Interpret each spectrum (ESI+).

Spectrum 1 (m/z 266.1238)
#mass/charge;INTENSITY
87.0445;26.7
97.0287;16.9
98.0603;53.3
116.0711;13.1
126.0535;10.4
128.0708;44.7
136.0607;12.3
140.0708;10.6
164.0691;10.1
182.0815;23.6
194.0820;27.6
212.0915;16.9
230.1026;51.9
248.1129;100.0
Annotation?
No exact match. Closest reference: a known compound, O=CC(NCC(O)C(O)CO)C(O)C(O)C(O)CO ([M+H]+ 284.1340), shifted by -18.0106 (-H2O). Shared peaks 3, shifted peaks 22. That gives C10H20NO7+. The link is tentative. Observed at 0.3 min.
Peaks: 87.0445: C4H7O2+ | 97.0287: C5H5O2+ | 98.0603: C5H8NO+ | 116.0711: C5H10NO2+ | 128.0708: C6H10NO2+ | 140.0708: C7H10NO2+ | 182.0815: C9H12NO3+ (loss of CH8O4) | 194.0820: C10H12NO3+ (loss of H8O4) | 212.0915: C10H14NO4+ (loss of 3 H2O) | 230.1026: C10H16NO5+ (loss of 2 H2O) | 248.1129: C10H18NO6+ (loss of H2O)

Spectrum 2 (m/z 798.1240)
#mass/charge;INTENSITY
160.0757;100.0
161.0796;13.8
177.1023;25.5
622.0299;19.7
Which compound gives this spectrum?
No annotation. Observed at 0.4 min.

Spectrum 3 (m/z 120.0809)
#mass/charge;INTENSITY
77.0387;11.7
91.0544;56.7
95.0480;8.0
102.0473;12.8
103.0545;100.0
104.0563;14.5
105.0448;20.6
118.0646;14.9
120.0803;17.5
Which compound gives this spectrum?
Ion formula C8H10N+; adduct and structure open. Observed at 0.4 min.
Peaks: 77.0387: C6H5+ (loss of C2H5N) | 91.0544: C7H7+ (loss of CH3N) | 102.0473: C8H6+• | 103.0545: C8H7+ (loss of NH3) | 120.0803: precursor

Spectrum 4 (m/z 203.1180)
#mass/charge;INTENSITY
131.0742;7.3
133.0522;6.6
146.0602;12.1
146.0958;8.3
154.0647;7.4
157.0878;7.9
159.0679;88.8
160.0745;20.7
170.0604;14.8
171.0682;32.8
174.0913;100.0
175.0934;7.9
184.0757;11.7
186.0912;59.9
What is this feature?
C12H15N2O+; most likely C12H14N2O as [M+H]+. No structure assigned. Observed at 0.5 min.
Peaks: 146.0602: C9H8NO+ (loss of C3H7N) | 146.0958: C10H12N+ (loss of C2H3NO) | 154.0647: C11H8N+ (loss of CH7NO) | 159.0679: C10H9NO+• | 171.0682: C11H9NO+• | 174.0913: C11H12NO+ (loss of CH3N) | 186.0912: C12H12NO+ (loss of NH3)
Ranked candidates for C12H14N2O [M+H]+: 1-methyl-2,3,4,9-tetrahydro-1H-pyrido[3,4-b]indol-6-ol, CC1NCCc2c1[nH]c1ccc(O)cc21 (0.24) | Tetrahydroharmol, CC1NCCc2c1[nH]c1cc(O)ccc21 (0.13) | 1,2,3,4,5,6-hexahydroazepino[4,5-b]indol-10-ol, Oc1cccc2[nH]c3c(c12)CCNCC3 (0.03) | not listed (0.60)

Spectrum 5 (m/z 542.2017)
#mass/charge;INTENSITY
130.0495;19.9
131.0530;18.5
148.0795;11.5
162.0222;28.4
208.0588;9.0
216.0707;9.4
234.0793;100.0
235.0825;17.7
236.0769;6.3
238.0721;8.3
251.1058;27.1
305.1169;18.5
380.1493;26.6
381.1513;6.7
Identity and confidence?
C20H36N3O12S+; most likely C20H35N3O12S as [M+H]+. No structure assigned. Class: Carboxylic acids and derivatives. Observed at 0.5 min.
Peaks: 130.0495: C5H8NO3+ | 131.0530: C6H11OS+ | 148.0795: C6H14NOS+ | 162.0222: C5H8NO3S+ | 216.0707: C5H14NO8+ | 234.0793: C9H16NO4S+ | 236.0769: C8H14NO7+ | 238.0721: C11H12NO5+ | 251.1058: C9H19N2O4S+ | 305.1169: C12H21N2O5S+ | 380.1493: C14H26N3O7S+

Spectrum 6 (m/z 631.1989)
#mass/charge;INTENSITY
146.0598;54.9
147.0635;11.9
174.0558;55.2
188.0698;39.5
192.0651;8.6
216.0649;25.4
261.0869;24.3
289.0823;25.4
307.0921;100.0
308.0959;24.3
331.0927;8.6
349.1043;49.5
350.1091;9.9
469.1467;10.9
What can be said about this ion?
C26H35N2O16+; most likely C26H34N2O16 as [M+H]+. No structure assigned. Observed at 0.5 min.
Peaks: 146.0598: C9H8NO+ | 174.0558: C10H8NO2+ | 192.0651: C10H10NO3+ | 216.0649: C12H10NO3+ | 261.0869: C13H13N2O4+ | 289.0823: C14H13N2O5+ | 307.0921: C14H15N2O6+ | 331.0927: C16H15N2O6+ | 349.1043: C16H17N2O7+ | 469.1467: C20H25N2O11+
Ranked candidates for C26H34N2O16 [M+H]+: O=C(O)CC(NC(=O)CC1C(=O)N(C2OC(CO)C(OC3OC(CO)C(O)C(O)C3O)C(O)C2O)c2ccccc21)C(=O)O (0.10) | O=C(O)CC(NC(=O)Cc1cn(C2OC(CO)C(O)C(O)C2OC2OC(CO)C(O)C(O)C2O)c2cccc(O)c12)C(=O)O (in silico) (0.03) | not listed (0.87)

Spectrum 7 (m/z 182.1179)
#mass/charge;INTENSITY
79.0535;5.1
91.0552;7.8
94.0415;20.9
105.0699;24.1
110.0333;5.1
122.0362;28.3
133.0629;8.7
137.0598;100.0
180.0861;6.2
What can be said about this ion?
Ion formula C10H16NO2+; adduct and structure open. Class: Phenols. Observed at 0.6 min.
Peaks: 79.0535: C6H7+ | 91.0552: C7H7+ (loss of C3H9NO2) | 94.0415: C6H6O+• | 105.0699: C8H9+ (loss of C2H7NO2) | 122.0362: C7H6O2+• | 137.0598: C8H9O2+ (loss of C2H7N)

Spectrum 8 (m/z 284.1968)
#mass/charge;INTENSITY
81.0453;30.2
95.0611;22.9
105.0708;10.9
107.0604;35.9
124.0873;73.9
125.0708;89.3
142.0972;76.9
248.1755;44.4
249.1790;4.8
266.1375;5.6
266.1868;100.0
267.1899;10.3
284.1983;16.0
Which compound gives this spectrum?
Ion formula C14H26N3O3+; adduct and structure open. Observed at 0.7 min.
Peaks: 81.0453: C4H5N2+ | 95.0611: C5H7N2+ | 105.0708: C8H9+ | 107.0604: C6H7N2+ | 124.0873: C6H10N3+ | 125.0708: C6H9N2O+ | 142.0972: C6H12N3O+ | 248.1755: C14H22N3O+ (loss of 2 H2O) | 266.1868: C14H24N3O2+ (loss of H2O) | 284.1983: precursor

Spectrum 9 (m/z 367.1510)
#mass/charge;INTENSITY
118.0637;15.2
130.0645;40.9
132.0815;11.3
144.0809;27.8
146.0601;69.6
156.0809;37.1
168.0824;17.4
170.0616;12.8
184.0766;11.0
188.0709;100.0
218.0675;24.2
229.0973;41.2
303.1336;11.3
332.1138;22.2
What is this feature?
Tentative: 1-beta-D-Glucopyranosyl-L-tryptophan (C17H22N2O7, [M+H]+), NC(Cc1cn(C2OC(CO)C(O)C(O)C2O)c2ccccc12)C(=O)O, or a close isomer. Belongs to Nucleosides, nucleotides, and analogues > Nucleoside and nucleotide analogues. Observed at 0.8 min.
Peaks: 130.0645: C9H8N+ | 132.0815: C9H10N+ | 144.0809: C10H10N+ | 146.0601: C9H8NO+ | 156.0809: C11H10N+ | 184.0766: C12H10NO+ | 188.0709: C11H10NO2+ | 229.0973: C13H13N2O2+ | 303.1336: C16H19N2O4+ (loss of CH2O2 + H2O) | 332.1138: C17H18NO6+ (loss of H2O + NH3)

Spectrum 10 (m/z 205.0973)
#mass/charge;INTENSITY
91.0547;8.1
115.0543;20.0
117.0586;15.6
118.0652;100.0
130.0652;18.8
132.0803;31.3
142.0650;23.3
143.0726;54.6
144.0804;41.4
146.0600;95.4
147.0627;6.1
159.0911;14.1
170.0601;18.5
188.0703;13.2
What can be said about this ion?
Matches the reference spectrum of Tryptophan. Formula C11H12N2O2, ion [M+H]+, structure NC(Cc1c[nH]c2ccccc12)C(=O)O. (Organoheterocyclic compounds > Indoles and derivatives). Observed at 0.8 min.
Peaks: 91.0547: C7H7+ | 115.0543: C9H7+ (loss of C2H6N2O2) | 118.0652: C8H8N+ from *c1c[nH]c2ccccc12 | 130.0652: C9H8N+ indolylmethyl (quinolinium) | 132.0803: C9H10N+ from *Cc1c[nH]c2ccccc12 | 142.0650: C10H8N+ (loss of CH5NO2) | 143.0726: C10H9N+• | 144.0804: C10H10N+ (loss of CH3NO2) | 146.0600: C9H8NO+ (loss of C2H5NO) | 159.0911: C10H11N2+ tryptophan immonium | 170.0601: C11H8NO+ (loss of H2O + NH3) | 188.0703: C11H10NO2+ (loss of NH3)

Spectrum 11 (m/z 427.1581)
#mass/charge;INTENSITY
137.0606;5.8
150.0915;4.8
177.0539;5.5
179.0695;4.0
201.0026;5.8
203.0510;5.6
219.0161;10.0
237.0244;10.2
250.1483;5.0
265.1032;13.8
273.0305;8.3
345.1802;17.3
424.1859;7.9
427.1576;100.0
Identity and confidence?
Not annotated. Observed at 1.0 min.

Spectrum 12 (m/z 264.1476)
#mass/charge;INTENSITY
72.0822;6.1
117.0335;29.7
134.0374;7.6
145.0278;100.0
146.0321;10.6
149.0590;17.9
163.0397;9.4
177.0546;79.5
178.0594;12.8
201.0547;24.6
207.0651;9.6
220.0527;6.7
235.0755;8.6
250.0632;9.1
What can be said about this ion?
Unassigned. Observed at 1.0 min.

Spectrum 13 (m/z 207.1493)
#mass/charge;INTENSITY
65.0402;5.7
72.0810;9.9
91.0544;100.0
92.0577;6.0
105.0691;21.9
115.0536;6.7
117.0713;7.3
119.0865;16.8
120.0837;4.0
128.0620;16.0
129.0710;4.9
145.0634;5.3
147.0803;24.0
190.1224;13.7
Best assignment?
C12H19N2O+; most likely C12H18N2O as [M+H]+. No structure assigned. Class: Benzene and substituted derivatives. Observed at 1.1 min.
Peaks: 72.0810: C4H10N+ | 91.0544: C7H7+ | 105.0691: C8H9+ | 115.0536: C9H7+ (loss of C3H12N2O) | 119.0865: C9H11+ (loss of C3H8N2O) | 128.0620: C10H8+• | 147.0803: C10H11O+ (loss of C2H8N2) | 190.1224: C12H16NO+ (loss of NH3)
Ranked candidates for C12H18N2O [M+H]+: N-(4-aminobutyl)-2-phenylacetamide, NCCCCNC(=O)Cc1ccccc1 (in silico) (0.05) | N-(2-aminoethyl)-4-phenylbutanamide, NCCNC(=O)CCCc1ccccc1 (0.05) | not listed (0.90)

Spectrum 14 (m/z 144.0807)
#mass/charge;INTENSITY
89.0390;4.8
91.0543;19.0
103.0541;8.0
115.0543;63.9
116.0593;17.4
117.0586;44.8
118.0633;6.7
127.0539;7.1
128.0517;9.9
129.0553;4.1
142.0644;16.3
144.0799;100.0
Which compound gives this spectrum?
Ion formula C10H10N+; adduct and structure open. Class: Indoles and derivatives. Observed at 1.1 min.
Peaks: 89.0390: C7H5+ (loss of C3H5N) | 91.0543: C7H7+ (loss of C3H3N) | 103.0541: C8H7+ (loss of C2H3N) | 115.0543: C9H7+ (loss of CH3N) | 127.0539: C10H7+ (loss of NH3) | 144.0799: precursor

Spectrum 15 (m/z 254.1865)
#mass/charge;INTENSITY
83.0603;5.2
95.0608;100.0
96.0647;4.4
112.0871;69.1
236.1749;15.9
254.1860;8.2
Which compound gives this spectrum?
C13H24N3O2+; most likely C13H23N3O2 as [M+H]+. No structure assigned. Class: Fatty Acyls. Observed at 1.2 min.
Peaks: 83.0603: C4H7N2+ | 95.0608: C5H7N2+ | 112.0871: C5H10N3+ | 254.1860: precursor
Ranked candidates for C13H23N3O2 [M+H]+: CCCCCC(O)CC(=O)NCCc1cnc[nH]1 (in silico) (0.13) | not listed (0.87)

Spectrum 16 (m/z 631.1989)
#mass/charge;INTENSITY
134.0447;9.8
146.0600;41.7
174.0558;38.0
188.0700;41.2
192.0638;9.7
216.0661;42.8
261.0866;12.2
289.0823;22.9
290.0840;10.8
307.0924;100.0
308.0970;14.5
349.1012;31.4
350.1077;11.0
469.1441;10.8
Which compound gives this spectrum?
C26H35N2O16+; most likely C26H34N2O16 as [M+H]+. No structure assigned. Observed at 1.2 min.
Peaks: 134.0447: C4H8NO4+ | 146.0600: C9H8NO+ | 174.0558: C10H8NO2+ | 188.0700: C11H10NO2+ | 216.0661: C12H10NO3+ | 261.0866: C13H13N2O4+ | 289.0823: C14H13N2O5+ | 307.0924: C14H15N2O6+ | 349.1012: C13H19NO10+• | 350.1077: C13H20NO10+ | 469.1441: C20H25N2O11+
Ranked candidates for C26H34N2O16 [M+H]+: O=C(O)CC(NC(=O)CC1C(=O)N(C2OC(CO)C(OC3OC(CO)C(O)C(O)C3O)C(O)C2O)c2ccccc21)C(=O)O (0.10) | O=C(O)CC(NC(=O)Cc1cn(C2OC(CO)C(O)C(O)C2OC2OC(CO)C(O)C(O)C2O)c2cccc(O)c12)C(=O)O (in silico) (0.03) | not listed (0.87)

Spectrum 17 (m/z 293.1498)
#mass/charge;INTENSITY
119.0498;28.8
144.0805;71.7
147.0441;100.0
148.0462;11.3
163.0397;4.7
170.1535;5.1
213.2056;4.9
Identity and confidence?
Formula only (level 4): C15H20N2O4, [M+H]+. Observed at 1.6 min.
Peaks: 119.0498: C8H7O+ | 144.0805: C10H10N+ | 147.0441: C9H7O2+ | 163.0397: C9H7O3+

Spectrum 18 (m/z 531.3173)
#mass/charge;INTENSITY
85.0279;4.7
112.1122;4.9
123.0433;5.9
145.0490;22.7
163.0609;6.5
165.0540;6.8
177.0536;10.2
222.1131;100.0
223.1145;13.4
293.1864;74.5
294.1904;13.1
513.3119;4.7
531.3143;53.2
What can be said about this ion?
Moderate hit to Kukoamine B, NCCCN(CCCCNCCCNC(=O)CCc1ccc(O)c(O)c1)C(=O)CCc1ccc(O)c(O)c1; C28H42N4O6 as [M+H]+. The formula is firmer than the structure. (Benzenoids > Phenols). Observed at 1.7 min.
Peaks: 112.1122: C7H14N+ | 123.0433: C7H7O2+ | 165.0540: C9H9O3+ | 222.1131: C12H16NO3+ | 293.1864: C16H25N2O3+ | 531.3143: precursor

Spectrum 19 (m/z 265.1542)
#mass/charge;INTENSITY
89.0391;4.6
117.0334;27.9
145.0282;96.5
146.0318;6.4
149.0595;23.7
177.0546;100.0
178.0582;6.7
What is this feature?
Putatively Feruloylputrescine (C14H20N2O3, [M+H]+): COc1cc(C=CC(=O)NCCCCN)ccc1O. Compound class: Phenylpropanoids and polyketides > Cinnamic acids and derivatives. Observed at 1.8 min.
Peaks: 89.0391: C7H5+ | 117.0334: C8H5O+ | 145.0282: C9H5O2+ | 149.0595: C9H9O2+ from *C=Cc1ccc(O)c(OC)c1 | 177.0546: C10H9O3+ feruloyl acylium

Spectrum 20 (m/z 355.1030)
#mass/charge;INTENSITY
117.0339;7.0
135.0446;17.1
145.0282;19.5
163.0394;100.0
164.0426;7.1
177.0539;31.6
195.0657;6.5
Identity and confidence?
[M+H]+, C16H18O9, O=C(C=Cc1ccc(O)c(O)c1)OC1CC(O)(C(=O)O)CC(O)C1O, Chlorogenic Acid [level 2] The isomer Cryptochlorogenic acid (O=C(C=Cc1ccc(O)c(O)c1)OC1C(O)CC(O)(C(=O)O)CC1O) fits about as well. Class: Organooxygen compounds. Observed at 1.9 min.
Peaks: 117.0339: C8H5O+ | 135.0446: C8H7O2+ | 145.0282: C9H5O2+ | 163.0394: C9H7O3+

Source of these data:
Sample origin: Solanum lycopersicum
Instrument: maXis
This injection: time: day 0; treatment: fresh; setting: Grocery Store; method: C18 reverse phase, positive ESI, maXis Impact; organic: yes; strain: cherry tomato; material: tomato fruit; extract: ethanol-water (19:1)
Study: Sytem wide MS class 2018 Food group 2 tomato
